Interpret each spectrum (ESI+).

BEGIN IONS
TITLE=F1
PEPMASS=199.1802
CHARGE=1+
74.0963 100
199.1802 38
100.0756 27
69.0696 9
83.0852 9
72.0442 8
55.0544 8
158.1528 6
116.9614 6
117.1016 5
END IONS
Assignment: C11H23N2O+; most likely C11H22N2O as [M+H]+. No structure assigned. Estimated probability 0.94. RT = 7.0 min.
Ranked candidates for C11H22N2O [M+H]+: 3-cyclohexyl-1,1-diethylurea, CCN(CC)C(=O)NC1CCCCC1 (20%); other (80%)
Fragment ions: 55.0544 = C4H7+; 69.0696 = C5H9+; 72.0442 = C3H6NO+; 74.0963 = C4H12N+; 83.0852 = C6H11+; 100.0756 = C5H10NO+ loss of C6H13N; 117.1016 = C5H13N2O+ loss of C6H10; 158.1528 = C9H20NO+ loss of C2H3N; 199.1802 = C11H23N2O+ precursor

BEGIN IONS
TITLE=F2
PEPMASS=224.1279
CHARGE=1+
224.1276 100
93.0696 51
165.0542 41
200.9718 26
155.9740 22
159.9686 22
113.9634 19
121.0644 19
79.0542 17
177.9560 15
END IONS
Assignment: Ion formula C12H18NO3+; adduct and structure open. Estimated probability 1.00. RT = 7.0 min.
Fragment ions: 79.0542 = C6H7+; 93.0696 = C7H9+; 121.0644 = C8H9O+; 165.0542 = C9H9O3+ loss of C3H9N; 224.1276 = C12H18NO3+ precursor

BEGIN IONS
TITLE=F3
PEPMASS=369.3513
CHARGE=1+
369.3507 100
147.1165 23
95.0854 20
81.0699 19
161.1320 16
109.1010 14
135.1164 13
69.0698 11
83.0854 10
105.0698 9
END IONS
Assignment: Ion formula C27H45+; adduct and structure open. Class: Steroids and steroid derivatives. Estimated probability 1.00. RT = 7.0 min.
Fragment ions: 69.0698 = C5H9+; 81.0699 = C6H9+; 83.0854 = C6H11+; 95.0854 = C7H11+; 105.0698 = C8H9+; 109.1010 = C8H13+; 135.1164 = C10H15+; 147.1165 = C11H15+; 161.1320 = C12H17+; 369.3507 = C27H45+ precursor

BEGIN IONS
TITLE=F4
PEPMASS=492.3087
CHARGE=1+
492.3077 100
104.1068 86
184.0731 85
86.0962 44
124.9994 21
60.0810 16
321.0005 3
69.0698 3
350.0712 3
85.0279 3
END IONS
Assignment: Level 3: LPC 16:2 | C24H46NO7P | [M+H]+. RT = 7.0 min.
Fragment ions: 60.0810 = C3H10N+; 86.0962 = C5H12N+; 104.1068 = C5H14NO+; 124.9994 = C2H6O4P+; 184.0731 = C5H15NO4P+; 492.3077 = C24H47NO7P+ precursor

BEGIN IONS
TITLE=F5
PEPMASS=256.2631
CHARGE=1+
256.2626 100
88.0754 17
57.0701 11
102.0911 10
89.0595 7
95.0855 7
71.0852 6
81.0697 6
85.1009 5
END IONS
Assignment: Tentative: Palmitamide (C16H33NO, [M+H]+), C(C)CCCCCCCCCCCCCC(N)=O, or a close isomer. The spectrum does not place double bonds or branches. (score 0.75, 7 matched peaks). RT = 7.1 min.
Fragment ions: 57.0701 = C4H9+; 71.0852 = C5H11+; 81.0697 = C6H9+; 85.1009 = C6H13+; 88.0754 = C4H10NO+; 95.0855 = C7H11+; 102.0911 = C5H12NO+; 256.2626 = C16H34NO+ precursor

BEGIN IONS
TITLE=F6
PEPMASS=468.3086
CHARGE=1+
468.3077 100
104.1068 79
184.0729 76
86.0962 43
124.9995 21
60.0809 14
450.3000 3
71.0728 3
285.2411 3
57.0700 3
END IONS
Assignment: Fragments are those of a lysophosphatidylcholine. Mass fits LPC 14:0, C22H46NO7P, as [M+H]+. RT = 7.1 min.
Fragment ions: 60.0809 = C3H10N+; 86.0962 = C5H12N+; 104.1068 = C5H14NO+; 124.9995 = C2H6O4P+; 184.0729 = C5H15NO4P+; 468.3077 = C22H47NO7P+ precursor

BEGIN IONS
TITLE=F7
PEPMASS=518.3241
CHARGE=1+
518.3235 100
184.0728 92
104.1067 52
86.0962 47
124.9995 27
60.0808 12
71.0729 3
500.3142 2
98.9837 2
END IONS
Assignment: LPC 18:3, C26H48NO7P, [M+H]+; lysophosphatidylcholine by its class-specific fragments. RT = 7.1 min.
Fragment ions: 60.0808 = C3H10N+; 86.0962 = C5H12N+; 104.1067 = C5H14NO+; 124.9995 = C2H6O4P+; 184.0728 = C5H15NO4P+; 518.3235 = C26H49NO7P+ precursor

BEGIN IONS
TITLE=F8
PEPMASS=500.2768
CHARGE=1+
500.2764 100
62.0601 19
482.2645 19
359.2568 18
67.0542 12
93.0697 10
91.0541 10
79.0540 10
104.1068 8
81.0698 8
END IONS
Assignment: Ion formula C25H43NO7P+; adduct and structure open. Class: Glycerophospholipids. Estimated probability 0.97. RT = 7.1 min.
Fragment ions: 62.0601 = C2H8NO+; 67.0542 = C5H7+; 79.0540 = C6H7+; 81.0698 = C6H9+; 91.0541 = C7H7+; 93.0697 = C7H9+; 104.1068 = C5H14NO+; 359.2568 = C23H35O3+; 482.2645 = C25H41NO6P+ loss of H2O; 500.2764 = C25H43NO7P+ precursor

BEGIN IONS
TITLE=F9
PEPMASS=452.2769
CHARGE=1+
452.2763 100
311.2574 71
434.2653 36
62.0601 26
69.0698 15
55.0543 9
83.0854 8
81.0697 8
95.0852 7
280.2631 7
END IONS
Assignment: Level 3: LPE 16:1 | C21H42NO7P | [M+H]+. RT = 7.1 min.
Fragment ions: 55.0543 = C4H7+; 62.0601 = C2H8NO+; 69.0698 = C5H9+; 81.0697 = C6H9+; 83.0854 = C6H11+; 95.0852 = C7H11+; 280.2631 = C18H34NO+; 311.2574 = C19H35O3+; 434.2653 = C21H41NO6P+ loss of H2O; 452.2763 = C21H43NO7P+ precursor

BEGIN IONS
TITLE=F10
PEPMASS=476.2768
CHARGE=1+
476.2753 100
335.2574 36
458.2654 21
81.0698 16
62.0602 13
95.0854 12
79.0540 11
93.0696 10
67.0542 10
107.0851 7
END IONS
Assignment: LPE 18:3, C23H42NO7P, [M+H]+; lysophosphatidylethanolamine by its class-specific fragments. RT = 7.1 min.
Fragment ions: 62.0602 = C2H8NO+; 67.0542 = C5H7+; 79.0540 = C6H7+; 81.0698 = C6H9+; 93.0696 = C7H9+; 95.0854 = C7H11+; 107.0851 = C8H11+; 335.2574 = C21H35O3+; 458.2654 = C23H41NO6P+ loss of H2O; 476.2753 = C23H43NO7P+ precursor

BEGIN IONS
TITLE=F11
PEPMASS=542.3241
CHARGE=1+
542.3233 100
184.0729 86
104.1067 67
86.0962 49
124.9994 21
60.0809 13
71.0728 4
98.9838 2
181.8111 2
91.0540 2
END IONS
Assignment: Fragments are those of a lysophosphatidylcholine. Mass fits LPC 20:5, C28H48NO7P, as [M+H]+. RT = 7.1 min.
Fragment ions: 60.0809 = C3H10N+; 86.0962 = C5H12N+; 104.1067 = C5H14NO+; 124.9994 = C2H6O4P+; 184.0729 = C5H15NO4P+; 542.3233 = C28H49NO7P+ precursor

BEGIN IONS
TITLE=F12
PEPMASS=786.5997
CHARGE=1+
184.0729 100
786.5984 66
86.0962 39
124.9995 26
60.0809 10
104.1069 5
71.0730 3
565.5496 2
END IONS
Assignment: phosphatidylcholine; PC 36:2; C44H84NO8P; [M+H]+. RT = 7.1 min.
Fragment ions: 60.0809 = C3H10N+; 86.0962 = C5H12N+; 104.1069 = C5H14NO+; 124.9995 = C2H6O4P+; 184.0729 = C5H15NO4P+; 786.5984 = C44H85NO8P+ precursor

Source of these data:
Source: Mus musculus
Acquired on: Q Exactive
Study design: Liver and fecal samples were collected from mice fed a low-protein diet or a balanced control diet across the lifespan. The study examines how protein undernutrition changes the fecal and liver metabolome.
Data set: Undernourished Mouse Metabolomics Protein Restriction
